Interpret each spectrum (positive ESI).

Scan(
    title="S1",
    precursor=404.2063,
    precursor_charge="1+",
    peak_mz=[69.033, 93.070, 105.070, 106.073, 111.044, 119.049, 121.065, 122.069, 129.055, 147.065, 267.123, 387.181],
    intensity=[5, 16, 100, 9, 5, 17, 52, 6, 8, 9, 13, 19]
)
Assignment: Ion formula C22H30NO6+; adduct and structure open. RT 547 s.
Peak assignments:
- 387.181 C22H27O6+ (NH3 lost)
- 267.123 C14H19O5+
- 147.065 C6H11O4+
- 129.055 C6H9O3+
- 121.065 C8H9O+
- 119.049 C8H7O+
- 111.044 C6H7O2+
- 105.070 C8H9+
- 93.070 C7H9+
- 69.033 C4H5O+

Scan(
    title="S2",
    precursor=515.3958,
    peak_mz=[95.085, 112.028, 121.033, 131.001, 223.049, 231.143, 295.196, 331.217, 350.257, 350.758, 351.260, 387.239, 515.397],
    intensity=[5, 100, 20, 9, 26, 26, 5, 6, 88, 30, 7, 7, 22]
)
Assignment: Not annotated. RT 866 s.

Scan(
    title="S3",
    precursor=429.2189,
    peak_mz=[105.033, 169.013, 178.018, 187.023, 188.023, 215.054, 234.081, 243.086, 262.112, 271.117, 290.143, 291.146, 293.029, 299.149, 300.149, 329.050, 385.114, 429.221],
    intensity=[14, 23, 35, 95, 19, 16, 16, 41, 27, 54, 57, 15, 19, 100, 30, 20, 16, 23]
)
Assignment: No annotation. RT 751 s.

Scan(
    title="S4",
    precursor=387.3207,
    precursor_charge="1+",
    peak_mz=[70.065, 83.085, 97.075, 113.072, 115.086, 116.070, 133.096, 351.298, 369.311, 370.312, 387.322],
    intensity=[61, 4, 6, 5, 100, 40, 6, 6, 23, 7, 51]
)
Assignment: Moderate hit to 3-hydroxyhexadecanoyl ornithine, CCCCCCCCCCCCCC(O)CC(=O)NC(CCCN)C(=O)O; C21H42N2O4 as [M+H]+. The formula is firmer than the structure. The spectrum does not place double bonds or branches. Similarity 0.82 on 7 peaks. RT 617 s.
Peak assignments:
- 387.322 precursor
- 369.311 C21H41N2O3+ (H2O lost)
- 351.298 C21H39N2O2+ (2 H2O lost)
- 116.070 C5H10NO2+
- 115.086 C5H11N2O+
- 113.072 C5H9N2O+
- 83.085 C6H11+
- 70.065 C4H8N+

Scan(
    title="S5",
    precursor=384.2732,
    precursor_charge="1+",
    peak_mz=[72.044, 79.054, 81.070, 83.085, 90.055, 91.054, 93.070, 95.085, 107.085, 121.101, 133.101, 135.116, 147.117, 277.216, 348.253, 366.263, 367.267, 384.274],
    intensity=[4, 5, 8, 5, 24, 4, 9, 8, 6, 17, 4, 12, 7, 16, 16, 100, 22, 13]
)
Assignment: Ion formula C21H38NO5+; adduct and structure open. RT 621 s.
Peak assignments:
- 384.274 precursor
- 366.263 C21H36NO4+ (H2O lost)
- 348.253 C21H34NO3+ (2 H2O lost)
- 277.216 C18H29O2+
- 147.117 C11H15+
- 135.116 C10H15+
- 121.101 C9H13+
- 107.085 C8H11+
- 95.085 C7H11+
- 93.070 C7H9+
- 91.054 C7H7+
- 90.055 C3H8NO2+
- 83.085 C6H11+
- 81.070 C6H9+
- 79.054 C6H7+

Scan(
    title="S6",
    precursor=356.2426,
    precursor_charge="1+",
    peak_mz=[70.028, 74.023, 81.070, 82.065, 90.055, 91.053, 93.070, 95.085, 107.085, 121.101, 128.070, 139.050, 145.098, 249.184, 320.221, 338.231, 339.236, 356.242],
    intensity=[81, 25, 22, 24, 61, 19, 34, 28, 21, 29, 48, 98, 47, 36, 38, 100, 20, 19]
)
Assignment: C19H34NO5+; most likely C19H33NO5 as [M+H]+. No structure assigned. RT 552 s.
Peak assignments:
- 356.242 precursor
- 338.231 C19H32NO4+ (H2O lost)
- 320.221 C19H30NO3+ (2 H2O lost)
- 249.184 C16H25O2+
- 128.070 C6H10NO2+
- 121.101 C9H13+
- 107.085 C8H11+
- 95.085 C7H11+
- 93.070 C7H9+
- 91.053 C7H7+
- 90.055 C3H8NO2+
- 82.065 C5H8N+
- 81.070 C6H9+
- 74.023 C2H4NO2+
- 70.028 C3H4NO+

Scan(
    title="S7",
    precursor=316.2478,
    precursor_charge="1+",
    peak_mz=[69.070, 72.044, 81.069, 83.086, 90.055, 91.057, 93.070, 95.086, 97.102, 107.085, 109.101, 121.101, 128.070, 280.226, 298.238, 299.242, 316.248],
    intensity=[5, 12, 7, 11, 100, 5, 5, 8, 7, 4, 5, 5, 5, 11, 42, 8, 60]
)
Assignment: Level 3: related to the [M+H]+ ion of 3-hydroxytetradecanoyl serine, CCCCCCCCCCCC(O)CC(=O)NC(CO)C(=O)O, with -O (-15.9949 Da). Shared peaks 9, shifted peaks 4. That gives C17H33NO4 ([M+H]+). The scaffold is a hypothesis. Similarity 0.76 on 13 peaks. RT 517 s.
Peak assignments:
- 316.248 precursor
- 298.238 C17H32NO3+ (H2O lost)
- 280.226 C17H30NO2+ (2 H2O lost)
- 121.101 C9H13+
- 109.101 C8H13+
- 107.085 C8H11+
- 97.102 C7H13+
- 95.086 C7H11+
- 93.070 C7H9+
- 90.055 C3H8NO2+
- 83.086 C6H11+
- 81.069 C6H9+
- 72.044 C3H6NO+
- 69.070 C5H9+

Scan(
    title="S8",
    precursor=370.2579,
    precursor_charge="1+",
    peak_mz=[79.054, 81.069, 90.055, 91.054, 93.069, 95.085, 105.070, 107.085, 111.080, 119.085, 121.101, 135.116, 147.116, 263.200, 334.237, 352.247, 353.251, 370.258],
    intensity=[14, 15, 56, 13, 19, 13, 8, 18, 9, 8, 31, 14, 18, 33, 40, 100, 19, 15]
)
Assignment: Ion formula C20H36NO5+; adduct and structure open. RT 588 s.
Peak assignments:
- 370.258 precursor
- 352.247 C20H34NO4+ (H2O lost)
- 334.237 C20H32NO3+ (2 H2O lost)
- 263.200 C17H27O2+
- 147.116 C11H15+
- 135.116 C10H15+
- 121.101 C9H13+
- 119.085 C9H11+
- 111.080 C7H11O+
- 107.085 C8H11+
- 105.070 C8H9+
- 95.085 C7H11+
- 93.069 C7H9+
- 91.054 C7H7+
- 90.055 C3H8NO2+
- 81.069 C6H9+
- 79.054 C6H7+

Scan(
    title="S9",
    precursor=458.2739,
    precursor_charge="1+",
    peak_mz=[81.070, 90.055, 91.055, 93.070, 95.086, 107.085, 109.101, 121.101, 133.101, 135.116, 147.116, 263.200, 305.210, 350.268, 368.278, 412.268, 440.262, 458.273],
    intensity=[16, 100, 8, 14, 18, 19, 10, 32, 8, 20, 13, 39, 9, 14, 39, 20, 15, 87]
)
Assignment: C23H40NO8+; most likely C23H39NO8 as [M+H]+. No structure assigned. RT 541 s.
Peak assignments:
- 458.273 precursor
- 440.262 C23H38NO7+ (H2O lost)
- 412.268 C22H38NO6+ (CH2O2 lost)
- 368.278 C21H38NO4+ (C2H2O4 lost)
- 350.268 C21H36NO3+
- 305.210 C19H29O3+
- 263.200 C17H27O2+
- 147.116 C11H15+
- 135.116 C10H15+
- 133.101 C10H13+
- 121.101 C9H13+
- 109.101 C8H13+
- 107.085 C8H11+
- 95.086 C7H11+
- 93.070 C7H9+
- 90.055 C3H8NO2+
- 81.070 C6H9+

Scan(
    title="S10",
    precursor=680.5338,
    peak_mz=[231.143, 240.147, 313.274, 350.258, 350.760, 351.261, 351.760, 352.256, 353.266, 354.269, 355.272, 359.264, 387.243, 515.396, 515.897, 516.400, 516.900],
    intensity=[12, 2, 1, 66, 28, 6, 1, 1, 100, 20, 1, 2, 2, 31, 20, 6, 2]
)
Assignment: No confident match or formula. RT 882 s.

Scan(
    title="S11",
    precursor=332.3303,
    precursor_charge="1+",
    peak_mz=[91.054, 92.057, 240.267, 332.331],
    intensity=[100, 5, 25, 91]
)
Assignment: [M]+ of C23H42N: Benzyl-dimethyl-tetradecylammonium, CCCCCCCCCCCCCC[N+](C)(C)Cc1ccccc1, or an isomer much like it. Class: Benzene and substituted derivatives. RT 796 s.
Peak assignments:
- 332.331 precursor
- 240.267 C16H34N+ (C7H8 lost)
- 91.054 C7H7+
Ranked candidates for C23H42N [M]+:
- 97% Benzyl-dimethyl-tetradecylammonium, CCCCCCCCCCCCCC[N+](C)(C)Cc1ccccc1
- 3% something else

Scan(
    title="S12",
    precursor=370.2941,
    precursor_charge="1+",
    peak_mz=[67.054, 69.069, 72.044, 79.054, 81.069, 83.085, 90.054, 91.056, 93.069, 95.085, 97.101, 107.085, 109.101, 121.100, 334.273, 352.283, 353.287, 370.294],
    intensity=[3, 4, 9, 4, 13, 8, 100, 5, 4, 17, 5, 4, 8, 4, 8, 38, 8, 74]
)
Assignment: Ion formula C21H40NO4+; adduct and structure open. RT 634 s.
Peak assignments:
- 370.294 precursor
- 352.283 C21H38NO3+ (H2O lost)
- 334.273 C21H36NO2+ (2 H2O lost)
- 121.100 C9H13+
- 109.101 C8H13+
- 97.101 C7H13+
- 95.085 C7H11+
- 93.069 C7H9+
- 90.054 C3H8NO2+
- 83.085 C6H11+
- 81.069 C6H9+
- 72.044 C3H6NO+

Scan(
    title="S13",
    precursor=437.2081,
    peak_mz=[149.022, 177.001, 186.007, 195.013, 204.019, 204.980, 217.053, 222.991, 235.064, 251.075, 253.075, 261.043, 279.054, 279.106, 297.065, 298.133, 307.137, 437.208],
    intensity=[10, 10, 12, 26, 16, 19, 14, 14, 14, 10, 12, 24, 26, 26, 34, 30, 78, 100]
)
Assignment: Not annotated. RT 750 s.

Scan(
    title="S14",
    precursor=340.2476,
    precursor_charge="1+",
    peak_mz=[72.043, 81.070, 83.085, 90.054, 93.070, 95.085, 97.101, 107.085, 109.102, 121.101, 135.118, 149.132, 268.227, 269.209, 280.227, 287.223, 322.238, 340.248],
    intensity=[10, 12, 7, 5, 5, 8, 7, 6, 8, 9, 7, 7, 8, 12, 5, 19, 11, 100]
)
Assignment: Ion formula C19H34NO4+; adduct and structure open. RT 582 s.
Peak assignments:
- 340.248 precursor
- 322.238 C19H32NO3+ (H2O lost)
- 287.223 C16H31O4+ (C3H3N lost)
- 280.227 C17H30NO2+ (C2H4O2 lost)
- 268.227 C16H30NO2+ (C3H4O2 lost)
- 149.132 C11H17+
- 135.118 C10H15+
- 121.101 C9H13+
- 107.085 C8H11+
- 97.101 C7H13+
- 95.085 C7H11+
- 93.070 C7H9+
- 90.054 C3H8NO2+
- 83.085 C6H11+
- 81.070 C6H9+
- 72.043 C3H6NO+

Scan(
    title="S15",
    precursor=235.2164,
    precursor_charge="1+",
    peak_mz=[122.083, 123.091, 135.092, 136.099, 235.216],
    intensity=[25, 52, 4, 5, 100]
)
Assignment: C15H27N2+; most likely C15H26N2 as [M+H]+. No structure assigned. RT 807 s.
Peak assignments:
- 235.216 precursor
- 135.092 C8H11N2+
- 123.091 C7H11N2+
- 122.083 C7H10N2+•

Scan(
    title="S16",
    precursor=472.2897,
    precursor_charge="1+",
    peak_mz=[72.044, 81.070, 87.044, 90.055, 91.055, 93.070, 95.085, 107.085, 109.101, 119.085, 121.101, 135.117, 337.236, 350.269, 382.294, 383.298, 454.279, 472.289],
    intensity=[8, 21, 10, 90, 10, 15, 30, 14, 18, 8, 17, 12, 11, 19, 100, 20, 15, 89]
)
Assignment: C24H42NO8+; most likely C24H41NO8 as [M+H]+. No structure assigned. Class: Carboxylic acids and derivatives. RT 560 s.
Peak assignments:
- 472.289 precursor
- 454.279 C24H40NO7+ (H2O lost)
- 382.294 C22H40NO4+ (C2H2O4 lost)
- 350.269 C21H36NO3+
- 337.236 C20H33O4+
- 135.117 C10H15+
- 121.101 C9H13+
- 119.085 C9H11+
- 109.101 C8H13+
- 107.085 C8H11+
- 95.085 C7H11+
- 93.070 C7H9+
- 91.055 C7H7+
- 90.055 C3H8NO2+
- 87.044 C4H7O2+
- 81.070 C6H9+
- 72.044 C3H6NO+

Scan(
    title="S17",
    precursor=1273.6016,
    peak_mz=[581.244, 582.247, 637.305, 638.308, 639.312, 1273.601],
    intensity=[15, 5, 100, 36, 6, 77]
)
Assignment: No annotation. RT 945 s.

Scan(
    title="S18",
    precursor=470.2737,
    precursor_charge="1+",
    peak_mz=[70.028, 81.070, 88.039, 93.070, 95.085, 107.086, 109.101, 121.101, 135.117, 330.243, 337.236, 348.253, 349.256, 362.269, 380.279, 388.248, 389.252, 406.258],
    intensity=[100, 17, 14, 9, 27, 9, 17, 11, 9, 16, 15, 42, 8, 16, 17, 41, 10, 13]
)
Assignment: Ion formula probably C24H40NO8+. RT 600 s.
Peak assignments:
- 406.258 C23H36NO5+ (CH2O2 + H2O lost)
- 388.248 C23H34NO4+ (CH6O4 lost)
- 380.279 C22H38NO4+ (C2H2O4 lost)
- 362.269 C22H36NO3+
- 348.253 C21H34NO3+
- 337.236 C20H33O4+
- 330.243 C21H32NO2+
- 135.117 C10H15+
- 121.101 C9H13+
- 109.101 C8H13+
- 107.086 C8H11+
- 95.085 C7H11+
- 93.070 C7H9+
- 88.039 C3H6NO2+
- 81.070 C6H9+
- 70.028 C3H4NO+

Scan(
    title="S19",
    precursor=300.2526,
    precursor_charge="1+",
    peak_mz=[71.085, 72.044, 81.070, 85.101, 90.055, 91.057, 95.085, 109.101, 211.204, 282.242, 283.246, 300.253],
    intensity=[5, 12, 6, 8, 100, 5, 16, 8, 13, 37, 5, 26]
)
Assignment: C17H34NO3+; most likely C17H33NO3 as [M+H]+. No structure assigned. Class: Carboxylic acids and derivatives. RT 733 s.
Peak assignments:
- 300.253 precursor
- 282.242 C17H32NO2+ (H2O lost)
- 211.204 C14H27O+ (C3H7NO2 lost)
- 109.101 C8H13+
- 95.085 C7H11+
- 90.055 C3H8NO2+
- 85.101 C6H13+
- 81.070 C6H9+
- 72.044 C3H6NO+
- 71.085 C5H11+
Ranked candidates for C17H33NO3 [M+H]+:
- 38% 3-(tetradecanoylamino)propanoic acid, CCCCCCCCCCCCCC(=O)NCCC(=O)O
- 62% something else

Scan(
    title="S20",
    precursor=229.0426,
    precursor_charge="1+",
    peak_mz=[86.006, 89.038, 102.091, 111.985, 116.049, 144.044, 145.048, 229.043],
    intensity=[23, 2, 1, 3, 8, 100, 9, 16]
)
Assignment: C12H9N2OS+; most likely C12H8N2OS as [M+H]+. No structure assigned. Class: Indoles and derivatives. RT 477 s.
Peak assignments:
- 229.043 precursor
- 144.044 C9H6NO+ (C3H3NS lost)
- 116.049 C8H6N+
- 86.006 C3H4NS+
Ranked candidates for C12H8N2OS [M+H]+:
- 30% Indothiazinone, O=C(c1nccs1)c1c[nH]c2ccccc12
- 6% O=C(c1cncs1)c1c[nH]c2ccccc12 (in silico)
- 64% something else

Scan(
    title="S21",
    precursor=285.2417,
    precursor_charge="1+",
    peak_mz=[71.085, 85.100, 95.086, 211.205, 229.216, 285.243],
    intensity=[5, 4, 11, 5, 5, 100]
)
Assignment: Ion formula C17H33O3+; adduct and structure open. RT 782 s.
Peak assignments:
- 285.243 precursor
- 229.216 C14H29O2+ (C3H4O lost)
- 211.205 C14H27O+ (C3H6O2 lost)
- 95.086 C7H11+
- 85.100 C6H13+
- 71.085 C5H11+

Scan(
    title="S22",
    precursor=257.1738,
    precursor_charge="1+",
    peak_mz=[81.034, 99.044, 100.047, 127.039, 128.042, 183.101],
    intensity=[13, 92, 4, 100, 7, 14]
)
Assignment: C14H25O4+; most likely C14H24O4 as [M+H]+. No structure assigned. RT 743 s.
Peak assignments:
- 183.101 C10H15O3+ (C4H10O lost)
- 127.039 C6H7O3+
- 99.044 C5H7O2+
- 81.034 C5H5O+

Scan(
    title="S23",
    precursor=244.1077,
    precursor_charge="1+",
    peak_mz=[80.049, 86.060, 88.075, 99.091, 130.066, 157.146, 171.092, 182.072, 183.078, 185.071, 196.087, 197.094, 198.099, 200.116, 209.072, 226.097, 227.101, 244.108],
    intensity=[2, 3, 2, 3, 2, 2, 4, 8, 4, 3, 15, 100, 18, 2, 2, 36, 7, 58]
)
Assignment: C13H14N3O2+; most likely C13H13N3O2 as [M+H]+. No structure assigned. RT 491 s.
Peak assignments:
- 244.108 precursor
- 226.097 C13H12N3O+ (H2O lost)
- 197.094 C12H11N3+•
- 196.087 C12H10N3+ (CH4O2 lost)
- 182.072 C11H8N3+ (C2H6O2 lost)

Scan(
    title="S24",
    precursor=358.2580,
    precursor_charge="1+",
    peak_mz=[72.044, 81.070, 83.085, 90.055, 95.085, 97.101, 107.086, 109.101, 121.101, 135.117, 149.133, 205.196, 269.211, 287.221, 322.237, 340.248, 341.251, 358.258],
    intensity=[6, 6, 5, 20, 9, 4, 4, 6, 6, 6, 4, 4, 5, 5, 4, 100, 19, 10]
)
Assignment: C19H36NO5+; most likely C19H35NO5 as [M+H]+. No structure assigned. RT 584 s.
Peak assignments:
- 358.258 precursor
- 340.248 C19H34NO4+ (H2O lost)
- 287.221 C16H31O4+ (C3H5NO lost)
- 269.211 C16H29O3+ (C3H7NO2 lost)
- 205.196 C15H25+
- 149.133 C11H17+
- 135.117 C10H15+
- 121.101 C9H13+
- 109.101 C8H13+
- 97.101 C7H13+
- 95.085 C7H11+
- 90.055 C3H8NO2+
- 83.085 C6H11+
- 81.070 C6H9+
- 72.044 C3H6NO+
Ranked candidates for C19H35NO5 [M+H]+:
- 17% O=C(O)CCCCCCCCCCCCCCC(=O)NCCC(=O)O (in silico)
- 83% something else

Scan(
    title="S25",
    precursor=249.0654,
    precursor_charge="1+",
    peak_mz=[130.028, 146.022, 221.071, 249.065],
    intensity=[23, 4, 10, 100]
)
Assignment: [M+H]+ of C15H8N2O2: Tryptanthrin, O=C1c2ccccc2-n2c1nc1ccccc1c2=O. RT 477 s.
Peak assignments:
- 249.065 precursor
- 221.071 C14H9N2O+ (CO lost)
Ranked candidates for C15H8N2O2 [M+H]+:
- 96% Tryptanthrin, O=C1c2ccccc2-n2c1nc1ccccc1c2=O
- 4% something else

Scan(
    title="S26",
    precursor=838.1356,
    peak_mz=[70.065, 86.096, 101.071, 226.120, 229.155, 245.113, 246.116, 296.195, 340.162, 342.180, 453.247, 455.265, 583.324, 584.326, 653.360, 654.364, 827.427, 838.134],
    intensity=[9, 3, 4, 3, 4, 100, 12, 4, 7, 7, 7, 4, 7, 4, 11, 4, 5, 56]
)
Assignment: No annotation. RT 459 s.

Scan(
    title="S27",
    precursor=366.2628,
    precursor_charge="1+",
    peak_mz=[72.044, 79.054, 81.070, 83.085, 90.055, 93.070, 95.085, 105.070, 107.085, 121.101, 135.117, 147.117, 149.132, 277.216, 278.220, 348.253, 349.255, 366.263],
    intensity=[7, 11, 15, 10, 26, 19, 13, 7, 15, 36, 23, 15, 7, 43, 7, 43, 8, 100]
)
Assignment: Ion formula C21H36NO4+; adduct and structure open. RT 621 s.
Peak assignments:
- 366.263 precursor
- 348.253 C21H34NO3+ (H2O lost)
- 277.216 C18H29O2+ (C3H7NO2 lost)
- 149.132 C11H17+
- 147.117 C11H15+
- 135.117 C10H15+
- 121.101 C9H13+
- 107.085 C8H11+
- 105.070 C8H9+
- 95.085 C7H11+
- 93.070 C7H9+
- 90.055 C3H8NO2+
- 83.085 C6H11+
- 81.070 C6H9+
- 79.054 C6H7+
- 72.044 C3H6NO+

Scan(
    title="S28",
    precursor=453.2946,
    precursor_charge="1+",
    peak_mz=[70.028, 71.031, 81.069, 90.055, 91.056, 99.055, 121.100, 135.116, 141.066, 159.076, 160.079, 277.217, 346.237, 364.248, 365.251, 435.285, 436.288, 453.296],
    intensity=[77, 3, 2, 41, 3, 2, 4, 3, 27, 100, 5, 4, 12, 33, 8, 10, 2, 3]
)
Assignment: Ion formula C24H41N2O6+; adduct and structure open. Class: Carboxylic acids and derivatives. RT 674 s.
Peak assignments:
- 453.296 precursor
- 435.285 C24H39N2O5+ (H2O lost)
- 364.248 C21H34NO4+ (C3H7NO2 lost)
- 346.237 C21H32NO3+
- 159.076 C6H11N2O3+
- 141.066 C6H9N2O2+
- 90.055 C3H8NO2+
- 70.028 C3H4NO+

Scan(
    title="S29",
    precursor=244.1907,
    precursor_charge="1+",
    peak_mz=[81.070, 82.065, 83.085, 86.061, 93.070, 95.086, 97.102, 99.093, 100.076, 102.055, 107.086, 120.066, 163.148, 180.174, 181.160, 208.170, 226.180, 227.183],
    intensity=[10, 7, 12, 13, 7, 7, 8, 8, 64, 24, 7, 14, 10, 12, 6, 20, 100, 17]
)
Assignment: C13H26NO3+; most likely C13H25NO3 as [M+H]+. No structure assigned. Class: Fatty Acyls. RT 464 s.
Peak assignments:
- 226.180 C13H24NO2+ (H2O lost)
- 208.170 C13H22NO+ (2 H2O lost)
- 180.174 C12H22N+ (CH2O2 + H2O lost)
- 163.148 C12H19+ (CH7NO3 lost)
- 120.066 C4H10NO3+
- 107.086 C8H11+
- 102.055 C4H8NO2+
- 100.076 C5H10NO+
- 97.102 C7H13+
- 95.086 C7H11+
- 93.070 C7H9+
- 86.061 C4H8NO+
- 83.085 C6H11+
- 82.065 C5H8N+
- 81.070 C6H9+
Ranked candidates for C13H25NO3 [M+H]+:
- 21% 13-amino-13-oxotridecanoic acid, NC(=O)CCCCCCCCCCCC(=O)O (in silico)
- 79% something else

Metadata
Species: Burkholderia cenocepacia
Instrument: impact II
Run details: strain: K56-2; medium: M9 minimal medium; extract: C18 SPE; method: positive mode, impact II; genotype: hmgA mutant (pyomelanin-producing)
Project: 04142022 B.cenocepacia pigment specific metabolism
